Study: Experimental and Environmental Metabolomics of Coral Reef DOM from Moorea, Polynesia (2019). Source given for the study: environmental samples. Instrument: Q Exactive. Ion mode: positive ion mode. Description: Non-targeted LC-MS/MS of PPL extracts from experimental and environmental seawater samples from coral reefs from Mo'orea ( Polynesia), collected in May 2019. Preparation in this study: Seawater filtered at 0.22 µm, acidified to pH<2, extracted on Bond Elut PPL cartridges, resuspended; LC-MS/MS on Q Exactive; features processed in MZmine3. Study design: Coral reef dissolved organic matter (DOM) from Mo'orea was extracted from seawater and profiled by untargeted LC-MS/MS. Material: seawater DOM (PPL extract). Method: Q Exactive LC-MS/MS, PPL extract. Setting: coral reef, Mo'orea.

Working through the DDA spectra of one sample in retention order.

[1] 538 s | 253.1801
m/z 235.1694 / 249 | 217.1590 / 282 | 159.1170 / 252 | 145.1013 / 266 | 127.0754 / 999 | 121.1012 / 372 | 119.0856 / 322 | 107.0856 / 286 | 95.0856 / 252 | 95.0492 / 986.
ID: The ion is C15H25O3+. Estimated probability 1.00.
Peak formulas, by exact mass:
  95.0492 C6H7O+ (C9H18O2 lost)
  95.0856 C7H11+ (C8H14O3 lost)
  107.0856 C8H11+ (C7H14O3 lost)
  119.0856 C9H11+ (C6H14O3 lost)
  127.0754 C7H11O2+ (C8H14O lost)
  159.1170 C12H15+ (C3H10O3 lost)
  217.1590 C15H21O+ (2 H2O lost)
  235.1694 C15H23O2+ (H2O lost)

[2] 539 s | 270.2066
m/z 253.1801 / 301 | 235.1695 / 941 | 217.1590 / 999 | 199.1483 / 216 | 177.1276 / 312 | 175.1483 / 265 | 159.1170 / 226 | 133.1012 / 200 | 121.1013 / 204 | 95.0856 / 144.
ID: Likely formula C15H24O3 ([M+NH4]+, ion C15H28NO3+). Estimated probability 1.00.
Peak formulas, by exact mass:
  95.0856 C7H11+ (C8H17NO3 lost)
  133.1012 C10H13+ (C5H15NO3 lost)
  159.1170 C12H15+ (C3H13NO3 lost)
  175.1483 C13H19+ (C2H9NO3 lost)
  177.1276 C12H17O+ (C3H11NO2 lost)
  199.1483 C15H19+ (H9NO3 lost)
  217.1590 C15H21O+ (2 H2O + NH3 lost)
  235.1695 C15H23O2+ (H2O + NH3 lost)
  253.1801 C15H25O3+ (NH3 lost)

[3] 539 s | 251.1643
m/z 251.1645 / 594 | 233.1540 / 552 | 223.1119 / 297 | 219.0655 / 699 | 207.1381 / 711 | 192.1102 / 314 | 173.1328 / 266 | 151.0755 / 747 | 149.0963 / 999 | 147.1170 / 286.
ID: The ion is C15H23O3+. Estimated probability 1.00.
Peak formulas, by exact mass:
  147.1170 C11H15+ (C4H8O3 lost)
  149.0963 C10H13O+ (C5H10O2 lost)
  151.0755 C9H11O2+ (C6H12O lost)
  173.1328 C13H17+ (C2H6O3 lost)
  207.1381 C13H19O2+ (C2H4O lost)
  233.1540 C15H21O2+ (H2O lost)
  251.1645 C15H23O3+ (precursor)

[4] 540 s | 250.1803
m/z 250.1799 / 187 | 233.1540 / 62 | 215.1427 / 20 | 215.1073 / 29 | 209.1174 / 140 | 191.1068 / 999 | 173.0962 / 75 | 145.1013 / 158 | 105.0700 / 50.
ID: The ion is C15H24NO2+. Estimated probability 1.00.
Peak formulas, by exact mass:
  105.0700 C8H9+ (C7H15NO2 lost)
  145.1013 C11H13+ (C4H11NO2 lost)
  173.0962 C12H13O+ (C3H11NO lost)
  191.1068 C12H15O2+ (C3H9N lost)
  233.1540 C15H21O2+ (NH3 lost)
  250.1799 C15H24NO2+ (precursor)

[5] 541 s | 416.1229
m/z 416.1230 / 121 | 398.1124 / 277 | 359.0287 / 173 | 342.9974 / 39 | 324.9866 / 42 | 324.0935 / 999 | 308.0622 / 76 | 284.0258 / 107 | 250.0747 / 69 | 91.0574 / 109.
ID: No annotation.

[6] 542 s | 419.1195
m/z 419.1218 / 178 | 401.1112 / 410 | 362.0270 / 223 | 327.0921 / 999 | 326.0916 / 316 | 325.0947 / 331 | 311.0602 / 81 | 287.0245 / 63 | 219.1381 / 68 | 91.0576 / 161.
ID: Unknown.

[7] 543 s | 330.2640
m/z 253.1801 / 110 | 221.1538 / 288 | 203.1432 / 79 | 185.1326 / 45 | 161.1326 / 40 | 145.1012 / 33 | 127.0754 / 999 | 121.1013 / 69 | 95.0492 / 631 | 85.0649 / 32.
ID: Likely formula C18H32O4 ([M+NH4]+, ion C18H36NO4+). Estimated probability 0.90.
Peak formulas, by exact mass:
  95.0492 C6H7O+
  127.0754 C7H11O2+
  161.1326 C12H17+ (C6H19NO4 lost)
  253.1801 C15H25O3+ (C3H11NO lost)

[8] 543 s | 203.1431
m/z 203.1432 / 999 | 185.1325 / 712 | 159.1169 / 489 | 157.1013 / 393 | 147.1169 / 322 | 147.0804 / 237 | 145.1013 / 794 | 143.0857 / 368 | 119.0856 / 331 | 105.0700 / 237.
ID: The ion is C14H19O+. Estimated probability 1.00.
Peak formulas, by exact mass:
  105.0700 C8H9+ (C6H10O lost)
  119.0856 C9H11+ (C5H8O lost)
  143.0857 C11H11+ (C3H8O lost)
  145.1013 C11H13+ (C3H6O lost)
  147.0804 C10H11O+ (C4H8 lost)
  147.1169 C11H15+ (C3H4O lost)
  157.1013 C12H13+ (C2H6O lost)
  159.1169 C12H15+ (C2H4O lost)
  185.1325 C14H17+ (H2O lost)
  203.1432 C14H19O+ (precursor)

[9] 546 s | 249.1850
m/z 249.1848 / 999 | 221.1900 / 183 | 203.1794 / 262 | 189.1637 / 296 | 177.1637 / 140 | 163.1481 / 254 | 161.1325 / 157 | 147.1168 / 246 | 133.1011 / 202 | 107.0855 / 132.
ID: The ion is C16H25O2+. Estimated probability 1.00.
Peak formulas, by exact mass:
  107.0855 C8H11+ (C8H14O2 lost)
  133.1011 C10H13+ (C6H12O2 lost)
  147.1168 C11H15+ (C5H10O2 lost)
  161.1325 C12H17+ (C4H8O2 lost)
  163.1481 C12H19+ (C4H6O2 lost)
  177.1637 C13H21+ (C3H4O2 lost)
  189.1637 C14H21+ (C2H4O2 lost)
  203.1794 C15H23+ (CH2O2 lost)
  221.1900 C15H25O+ (CO lost)
  249.1848 C16H25O2+ (precursor)

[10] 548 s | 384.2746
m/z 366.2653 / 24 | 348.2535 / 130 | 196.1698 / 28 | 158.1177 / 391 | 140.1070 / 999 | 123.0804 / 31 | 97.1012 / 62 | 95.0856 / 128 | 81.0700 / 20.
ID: Likely formula C21H37NO5 ([M+H]+, ion C21H38NO5+). Estimated probability 0.98.
Ranked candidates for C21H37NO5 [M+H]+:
  12% O=C(O)CCCCCCCCCCCC(=O)NCC1CCC(C(=O)O)CC1 (in silico)
  88% something else
Peak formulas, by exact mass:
  95.0856 C7H11+
  97.1012 C7H13+
  140.1070 C8H14NO+
  158.1177 C8H16NO2+
  348.2535 C21H34NO3+ (2 H2O lost)

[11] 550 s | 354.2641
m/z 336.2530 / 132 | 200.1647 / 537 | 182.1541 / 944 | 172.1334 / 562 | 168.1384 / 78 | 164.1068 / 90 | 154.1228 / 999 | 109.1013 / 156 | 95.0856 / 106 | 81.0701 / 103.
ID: The ion is C20H36NO4+. Estimated probability 1.00.
Peak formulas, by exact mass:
  81.0701 C6H9+
  95.0856 C7H11+
  109.1013 C8H13+
  154.1228 C9H16NO+
  164.1068 C10H14NO+ (C10H22O3 lost)
  168.1384 C10H18NO+ (C10H18O3 lost)
  172.1334 C9H18NO2+ (C11H18O2 lost)
  182.1541 C11H20NO+ (C9H16O3 lost)
  200.1647 C11H22NO2+ (C9H14O2 lost)
  336.2530 C20H34NO3+ (H2O lost)

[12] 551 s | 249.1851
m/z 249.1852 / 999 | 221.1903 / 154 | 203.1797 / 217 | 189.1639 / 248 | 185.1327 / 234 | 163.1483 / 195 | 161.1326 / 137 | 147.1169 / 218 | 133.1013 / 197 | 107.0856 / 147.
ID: The ion is C16H25O2+. Estimated probability 1.00.
Peak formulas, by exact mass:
  107.0856 C8H11+ (C8H14O2 lost)
  133.1013 C10H13+ (C6H12O2 lost)
  147.1169 C11H15+ (C5H10O2 lost)
  161.1326 C12H17+ (C4H8O2 lost)
  163.1483 C12H19+ (C4H6O2 lost)
  185.1327 C14H17+ (C2H8O2 lost)
  189.1639 C14H21+ (C2H4O2 lost)
  203.1797 C15H23+ (CH2O2 lost)
  221.1903 C15H25O+ (CO lost)
  249.1852 C16H25O2+ (precursor)

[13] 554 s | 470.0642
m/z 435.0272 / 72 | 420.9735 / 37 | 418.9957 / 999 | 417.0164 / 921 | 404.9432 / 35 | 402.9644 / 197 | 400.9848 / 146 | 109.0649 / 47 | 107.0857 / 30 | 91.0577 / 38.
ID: No annotation.

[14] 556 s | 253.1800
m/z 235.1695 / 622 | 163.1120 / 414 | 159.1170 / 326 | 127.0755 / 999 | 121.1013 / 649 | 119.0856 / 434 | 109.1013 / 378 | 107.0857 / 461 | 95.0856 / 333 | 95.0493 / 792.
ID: Likely formula C15H24O3 ([M+H]+, ion C15H25O3+). Estimated probability 0.85.
Peak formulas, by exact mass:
  95.0493 C6H7O+ (C9H18O2 lost)
  95.0856 C7H11+ (C8H14O3 lost)
  107.0857 C8H11+ (C7H14O3 lost)
  109.1013 C8H13+ (C7H12O3 lost)
  119.0856 C9H11+ (C6H14O3 lost)
  127.0755 C7H11O2+ (C8H14O lost)
  159.1170 C12H15+ (C3H10O3 lost)
  163.1120 C11H15O+ (C4H10O2 lost)
  235.1695 C15H23O2+ (H2O lost)

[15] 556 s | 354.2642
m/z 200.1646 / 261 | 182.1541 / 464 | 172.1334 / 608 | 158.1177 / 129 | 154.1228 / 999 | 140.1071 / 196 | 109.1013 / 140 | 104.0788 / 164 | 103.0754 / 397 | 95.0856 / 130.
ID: The ion is C20H36NO4+. Estimated probability 1.00.
Peak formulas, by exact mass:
  95.0856 C7H11+
  103.0754 C5H11O2+
  109.1013 C8H13+
  140.1071 C8H14NO+
  154.1228 C9H16NO+
  158.1177 C8H16NO2+ (C12H20O2 lost)
  172.1334 C9H18NO2+ (C11H18O2 lost)
  182.1541 C11H20NO+ (C9H16O3 lost)
  200.1646 C11H22NO2+ (C9H14O2 lost)

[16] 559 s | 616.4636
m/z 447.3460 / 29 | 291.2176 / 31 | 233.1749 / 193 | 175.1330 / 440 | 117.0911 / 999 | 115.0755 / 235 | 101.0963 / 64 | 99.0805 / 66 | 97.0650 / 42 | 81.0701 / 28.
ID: [M+NH4]+ of C30H62O11: PPG (10), CC(O)COC(C)COC(C)COC(C)COC(C)COC(C)COC(C)COC(C)COC(C)COC(C)CO, or an isomer much like it. Class: Organooxygen compounds. Estimated probability 0.94.
Ranked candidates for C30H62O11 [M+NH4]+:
  48% PPG (10), CC(O)COC(C)COC(C)COC(C)COC(C)COC(C)COC(C)COC(C)COC(C)COC(C)CO
  10% CC(O)COC(C)COC(C)COC(C)COC(C)COCC(C)OCC(C)OCC(C)OCC(C)OCC(C)O
  42% something else
Peak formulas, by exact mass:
  97.0650 C6H9O+
  99.0805 C6H11O+
  101.0963 C6H13O+
  115.0755 C6H11O2+
  117.0911 C6H13O2+
  175.1330 C9H19O3+
  233.1749 C12H25O4+

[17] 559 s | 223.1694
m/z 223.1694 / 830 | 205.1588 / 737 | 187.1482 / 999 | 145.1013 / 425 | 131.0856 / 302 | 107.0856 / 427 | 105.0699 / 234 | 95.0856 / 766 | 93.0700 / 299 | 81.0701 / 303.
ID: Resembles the [M+H-H2O]+ spectrum of 5-hydroxyculmorin (CC1(C)C(O)CCC2(C)C3C(O)CC2(C)C(O)C31, m/z 237.1849); the precursor differs by -CH2. Ion formula C14H23O2+.
Peak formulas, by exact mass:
  81.0701 C6H9+ (C8H14O2 lost)
  93.0700 C7H9+ (C7H14O2 lost)
  95.0856 C7H11+ (C7H12O2 lost)
  105.0699 C8H9+ (C6H14O2 lost)
  107.0856 C8H11+ (C6H12O2 lost)
  145.1013 C11H13+ (C3H10O2 lost)
  187.1482 C14H19+ (2 H2O lost)
  205.1588 C14H21O+ (H2O lost)
  223.1694 C14H23O2+ (precursor)

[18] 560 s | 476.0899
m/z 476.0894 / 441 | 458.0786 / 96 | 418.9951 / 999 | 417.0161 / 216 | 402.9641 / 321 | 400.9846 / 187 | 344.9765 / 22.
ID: Unassigned.

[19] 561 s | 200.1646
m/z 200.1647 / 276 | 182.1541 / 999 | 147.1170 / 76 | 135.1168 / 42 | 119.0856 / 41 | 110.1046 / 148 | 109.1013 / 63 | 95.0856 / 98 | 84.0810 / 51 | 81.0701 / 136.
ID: The ion is C11H22NO2+. Estimated probability 1.00.
Ranked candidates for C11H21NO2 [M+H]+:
  21% 11-iminoundecanoic acid, N=CCCCCCCCCCC(=O)O
  79% something else
Peak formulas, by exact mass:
  81.0701 C6H9+ (C5H13NO2 lost)
  84.0810 C5H10N+ (C6H12O2 lost)
  95.0856 C7H11+ (C4H11NO2 lost)
  109.1013 C8H13+ (C3H9NO2 lost)
  119.0856 C9H11+ (C2H11NO2 lost)
  135.1168 C10H15+ (CH7NO2 lost)
  147.1170 C11H15+ (2 H2O + NH3 lost)
  182.1541 C11H20NO+ (H2O lost)
  200.1647 C11H22NO2+ (precursor)

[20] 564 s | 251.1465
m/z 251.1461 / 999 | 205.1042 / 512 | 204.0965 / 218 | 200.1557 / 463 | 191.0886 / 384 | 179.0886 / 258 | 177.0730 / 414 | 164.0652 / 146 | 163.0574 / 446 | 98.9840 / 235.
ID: Ion formula probably C15H23OS+. Estimated probability 0.87.
Peak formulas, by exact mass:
  163.0574 C10H11S+ (C5H12O lost)
  164.0652 C10H12S+•
  177.0730 C11H13S+ (C4H10O lost)
  179.0886 C11H15S+ (C4H8O lost)
  191.0886 C12H15S+ (C3H8O lost)
  200.1557 C15H20+•
  204.0965 C13H16S+•
  205.1042 C13H17S+ (C2H6O lost)
  251.1461 C15H23OS+ (precursor)

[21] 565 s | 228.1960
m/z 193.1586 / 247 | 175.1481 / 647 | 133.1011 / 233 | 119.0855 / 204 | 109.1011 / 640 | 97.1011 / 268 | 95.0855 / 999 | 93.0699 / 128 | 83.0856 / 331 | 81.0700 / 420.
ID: The ion is C13H26NO2+. Class: Fatty Acyls. Estimated probability 1.00.
Peak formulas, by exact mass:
  81.0700 C6H9+ (C7H17NO2 lost)
  83.0856 C6H11+ (C7H15NO2 lost)
  93.0699 C7H9+ (C6H17NO2 lost)
  95.0855 C7H11+ (C6H15NO2 lost)
  97.1011 C7H13+ (C6H13NO2 lost)
  109.1011 C8H13+ (C5H13NO2 lost)
  119.0855 C9H11+ (C4H15NO2 lost)
  133.1011 C10H13+ (C3H13NO2 lost)
  175.1481 C13H19+ (2 H2O + NH3 lost)
  193.1586 C13H21O+ (H2O + NH3 lost)

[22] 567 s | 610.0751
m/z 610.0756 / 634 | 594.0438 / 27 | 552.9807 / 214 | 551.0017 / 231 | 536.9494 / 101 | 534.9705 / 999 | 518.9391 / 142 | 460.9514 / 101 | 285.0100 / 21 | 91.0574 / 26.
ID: No annotation.

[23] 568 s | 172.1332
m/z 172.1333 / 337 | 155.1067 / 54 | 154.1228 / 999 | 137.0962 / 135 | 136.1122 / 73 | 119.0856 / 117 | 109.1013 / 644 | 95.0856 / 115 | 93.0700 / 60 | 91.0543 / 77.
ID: The ion is C9H18NO2+. Possibly formed in the source. Estimated probability 1.00.
Peak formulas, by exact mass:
  91.0543 C7H7+ (C2H11NO2 lost)
  93.0700 C7H9+ (C2H9NO2 lost)
  95.0856 C7H11+ (C2H7NO2 lost)
  109.1013 C8H13+ (CH5NO2 lost)
  119.0856 C9H11+ (2 H2O + NH3 lost)
  136.1122 C9H14N+ (2 H2O lost)
  137.0962 C9H13O+ (H2O + NH3 lost)
  154.1228 C9H16NO+ (H2O lost)
  155.1067 C9H15O2+ (NH3 lost)
  172.1333 C9H18NO2+ (precursor)

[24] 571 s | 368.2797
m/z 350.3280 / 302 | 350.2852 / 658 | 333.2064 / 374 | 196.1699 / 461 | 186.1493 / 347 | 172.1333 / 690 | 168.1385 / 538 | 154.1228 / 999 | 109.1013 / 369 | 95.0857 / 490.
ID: The ion is C21H38NO4+. Estimated probability 0.96.
Peak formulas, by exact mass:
  95.0857 C7H11+
  109.1013 C8H13+
  154.1228 C9H16NO+
  168.1385 C10H18NO+
  172.1333 C9H18NO2+ (C12H20O2 lost)
  186.1493 C10H20NO2+ (C11H18O2 lost)
  196.1699 C12H22NO+ (C9H16O3 lost)

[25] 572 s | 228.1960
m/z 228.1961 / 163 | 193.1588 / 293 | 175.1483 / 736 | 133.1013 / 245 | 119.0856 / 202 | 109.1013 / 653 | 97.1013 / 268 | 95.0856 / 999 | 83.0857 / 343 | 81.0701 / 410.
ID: The ion is C13H26NO2+. Class: Fatty Acyls. Estimated probability 1.00.
Peak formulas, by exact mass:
  81.0701 C6H9+ (C7H17NO2 lost)
  83.0857 C6H11+ (C7H15NO2 lost)
  95.0856 C7H11+ (C6H15NO2 lost)
  97.1013 C7H13+ (C6H13NO2 lost)
  109.1013 C8H13+ (C5H13NO2 lost)
  119.0856 C9H11+ (C4H15NO2 lost)
  133.1013 C10H13+ (C3H13NO2 lost)
  175.1483 C13H19+ (2 H2O + NH3 lost)
  193.1588 C13H21O+ (H2O + NH3 lost)
  228.1961 C13H26NO2+ (precursor)

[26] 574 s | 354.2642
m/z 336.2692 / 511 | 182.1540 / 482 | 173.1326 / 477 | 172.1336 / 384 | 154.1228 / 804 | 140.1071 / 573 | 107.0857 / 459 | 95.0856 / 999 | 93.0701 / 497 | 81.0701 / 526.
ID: The ion is C20H36NO4+. Estimated probability 1.00.
Peak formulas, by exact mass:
  81.0701 C6H9+
  93.0701 C7H9+
  95.0856 C7H11+
  107.0857 C8H11+
  154.1228 C9H16NO+
  172.1336 C9H18NO2+ (C11H18O2 lost)
  173.1326 C13H17+ (C7H19NO4 lost)
  182.1540 C11H20NO+ (C9H16O3 lost)

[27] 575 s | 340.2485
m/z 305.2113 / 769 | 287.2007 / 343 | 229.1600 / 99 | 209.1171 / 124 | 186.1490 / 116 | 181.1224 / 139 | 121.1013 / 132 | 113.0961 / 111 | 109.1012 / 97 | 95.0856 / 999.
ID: The ion is C19H34NO4+. Estimated probability 1.00.
Peak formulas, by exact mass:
  95.0856 C7H11+
  109.1012 C8H13+
  113.0961 C7H13O+
  181.1224 C11H17O2+ (C8H17NO2 lost)
  186.1490 C10H20NO2+ (C9H14O2 lost)
  209.1171 C12H17O3+ (C7H17NO lost)
  287.2007 C19H27O2+ (2 H2O + NH3 lost)
  305.2113 C19H29O3+ (H2O + NH3 lost)

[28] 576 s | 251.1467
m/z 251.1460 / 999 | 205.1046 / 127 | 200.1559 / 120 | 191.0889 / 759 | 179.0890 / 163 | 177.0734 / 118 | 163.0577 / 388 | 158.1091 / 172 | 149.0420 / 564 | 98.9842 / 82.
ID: The ion is C15H23OS+. Estimated probability 0.91.
Peak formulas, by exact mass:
  149.0420 C9H9S+ (C6H14O lost)
  158.1091 C12H14+•
  163.0577 C10H11S+ (C5H12O lost)
  177.0734 C11H13S+ (C4H10O lost)
  179.0890 C11H15S+ (C4H8O lost)
  191.0889 C12H15S+ (C3H8O lost)
  200.1559 C15H20+•
  205.1046 C13H17S+ (C2H6O lost)
  251.1460 C15H23OS+ (precursor)

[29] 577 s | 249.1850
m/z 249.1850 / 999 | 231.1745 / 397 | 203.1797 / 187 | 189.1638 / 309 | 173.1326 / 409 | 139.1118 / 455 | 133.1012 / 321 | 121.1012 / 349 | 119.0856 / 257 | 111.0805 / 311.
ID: The ion is C16H25O2+. Estimated probability 1.00.
Peak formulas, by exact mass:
  111.0805 C7H11O+ (C9H14O lost)
  119.0856 C9H11+ (C7H14O2 lost)
  133.1012 C10H13+ (C6H12O2 lost)
  139.1118 C9H15O+ (C7H10O lost)
  173.1326 C13H17+ (C3H8O2 lost)
  189.1638 C14H21+ (C2H4O2 lost)
  203.1797 C15H23+ (CH2O2 lost)
  231.1745 C16H23O+ (H2O lost)
  249.1850 C16H25O2+ (precursor)

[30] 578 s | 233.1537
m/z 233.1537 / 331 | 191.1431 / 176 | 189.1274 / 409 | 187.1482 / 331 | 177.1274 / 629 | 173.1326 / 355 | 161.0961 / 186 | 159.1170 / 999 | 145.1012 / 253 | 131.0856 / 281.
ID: The ion is C15H21O2+. Estimated probability 1.00.
Peak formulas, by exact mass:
  131.0856 C10H11+ (C5H10O2 lost)
  145.1012 C11H13+ (C4H8O2 lost)
  159.1170 C12H15+ (C3H6O2 lost)
  161.0961 C11H13O+ (C4H8O lost)
  173.1326 C13H17+ (C2H4O2 lost)
  177.1274 C12H17O+ (C3H4O lost)
  187.1482 C14H19+ (CH2O2 lost)
  189.1274 C13H17O+ (C2H4O lost)
  191.1431 C13H19O+ (C2H2O lost)
  233.1537 C15H21O2+ (precursor)

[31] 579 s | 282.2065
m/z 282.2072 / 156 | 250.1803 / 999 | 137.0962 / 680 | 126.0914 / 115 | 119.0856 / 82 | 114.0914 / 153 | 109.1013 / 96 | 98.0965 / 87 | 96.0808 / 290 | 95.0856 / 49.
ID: The ion is C16H28NO3+. Estimated probability 0.99.
Peak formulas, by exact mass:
  95.0856 C7H11+ (C9H17NO3 lost)
  96.0808 C6H10N+ (C10H18O3 lost)
  98.0965 C6H12N+ (C10H16O3 lost)
  109.1013 C8H13+ (C8H15NO3 lost)
  114.0914 C6H12NO+ (C10H16O2 lost)
  119.0856 C9H11+ (C7H17NO3 lost)
  126.0914 C7H12NO+ (C9H16O2 lost)
  137.0962 C9H13O+ (C7H15NO2 lost)
  250.1803 C15H24NO2+ (CH4O lost)
  282.2072 C16H28NO3+ (precursor)

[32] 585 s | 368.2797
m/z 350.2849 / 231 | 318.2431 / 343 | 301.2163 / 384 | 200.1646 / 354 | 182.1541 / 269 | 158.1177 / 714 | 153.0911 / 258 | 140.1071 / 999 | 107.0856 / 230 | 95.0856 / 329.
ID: The ion is C21H38NO4+. Estimated probability 0.97.
Peak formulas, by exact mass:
  95.0856 C7H11+
  107.0856 C8H11+
  140.1071 C8H14NO+
  153.0911 C9H13O2+
  158.1177 C8H16NO2+
  182.1541 C11H20NO+ (C10H18O3 lost)
  200.1646 C11H22NO2+ (C10H16O2 lost)
  301.2163 C20H29O2+ (CH9NO2 lost)
  318.2431 C20H32NO2+ (CH6O2 lost)

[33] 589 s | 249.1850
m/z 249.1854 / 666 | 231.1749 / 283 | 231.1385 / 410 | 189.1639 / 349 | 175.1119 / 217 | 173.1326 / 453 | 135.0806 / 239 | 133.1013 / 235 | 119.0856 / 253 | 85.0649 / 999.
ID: The ion is C16H25O2+. Estimated probability 1.00.
Peak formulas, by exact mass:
  85.0649 C5H9O+ (C11H16O lost)
  119.0856 C9H11+ (C7H14O2 lost)
  133.1013 C10H13+ (C6H12O2 lost)
  135.0806 C9H11O+ (C7H14O lost)
  173.1326 C13H17+ (C3H8O2 lost)
  175.1119 C12H15O+ (C4H10O lost)
  189.1639 C14H21+ (C2H4O2 lost)
  231.1749 C16H23O+ (H2O lost)
  249.1854 C16H25O2+ (precursor)

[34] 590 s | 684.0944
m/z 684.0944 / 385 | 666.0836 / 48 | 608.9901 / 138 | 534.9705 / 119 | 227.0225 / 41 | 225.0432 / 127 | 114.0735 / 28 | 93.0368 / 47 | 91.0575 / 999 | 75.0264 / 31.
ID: Not annotated.

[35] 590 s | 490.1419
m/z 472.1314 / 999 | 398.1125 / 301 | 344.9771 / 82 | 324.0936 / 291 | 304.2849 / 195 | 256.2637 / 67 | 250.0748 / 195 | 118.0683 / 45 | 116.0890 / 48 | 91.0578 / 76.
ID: Ion C19H21FN9O4S+; neutral C19H20FN9O4S, RDBE 14; structure open.
Peak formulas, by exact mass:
  91.0578 C4H11S+
  118.0683 C5H12NS+
  324.0936 C13H15FN5O2S+ (C6H6N4O2 lost)
  398.1125 C16H13FN9O3+ (C3H8OS lost)
  472.1314 C19H19FN9O3S+ (H2O lost)

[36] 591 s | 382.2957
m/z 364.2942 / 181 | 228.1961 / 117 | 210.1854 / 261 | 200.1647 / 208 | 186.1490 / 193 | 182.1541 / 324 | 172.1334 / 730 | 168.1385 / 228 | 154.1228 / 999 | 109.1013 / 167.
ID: The ion is C22H40NO4+. Estimated probability 0.97.
Peak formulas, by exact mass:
  109.1013 C8H13+
  154.1228 C9H16NO+
  168.1385 C10H18NO+
  172.1334 C9H18NO2+
  182.1541 C11H20NO+
  186.1490 C10H20NO2+ (C12H20O2 lost)
  200.1647 C11H22NO2+ (C11H18O2 lost)
  210.1854 C13H24NO+ (C9H16O3 lost)
  228.1961 C13H26NO2+ (C9H14O2 lost)

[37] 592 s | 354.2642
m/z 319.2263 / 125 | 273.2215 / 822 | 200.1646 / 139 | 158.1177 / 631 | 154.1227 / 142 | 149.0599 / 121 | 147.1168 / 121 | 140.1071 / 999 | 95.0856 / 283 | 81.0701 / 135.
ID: The ion is C20H36NO4+. Estimated probability 0.99.
Peak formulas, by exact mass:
  81.0701 C6H9+
  95.0856 C7H11+
  147.1168 C11H15+
  149.0599 C9H9O2+
  154.1227 C9H16NO+
  158.1177 C8H16NO2+ (C12H20O2 lost)
  200.1646 C11H22NO2+ (C9H14O2 lost)
  273.2215 C19H29O+ (CH7NO3 lost)
  319.2263 C20H31O3+ (H2O + NH3 lost)

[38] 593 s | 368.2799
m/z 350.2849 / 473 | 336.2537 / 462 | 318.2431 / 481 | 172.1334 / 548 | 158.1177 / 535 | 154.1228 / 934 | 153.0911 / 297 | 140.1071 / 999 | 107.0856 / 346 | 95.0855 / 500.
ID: The ion is C21H38NO4+. Estimated probability 0.97.
Peak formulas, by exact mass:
  95.0855 C7H11+
  107.0856 C8H11+
  140.1071 C8H14NO+
  153.0911 C9H13O2+
  154.1228 C9H16NO+
  158.1177 C8H16NO2+
  172.1334 C9H18NO2+ (C12H20O2 lost)
  318.2431 C20H32NO2+ (CH6O2 lost)
  336.2537 C20H34NO3+ (CH4O lost)
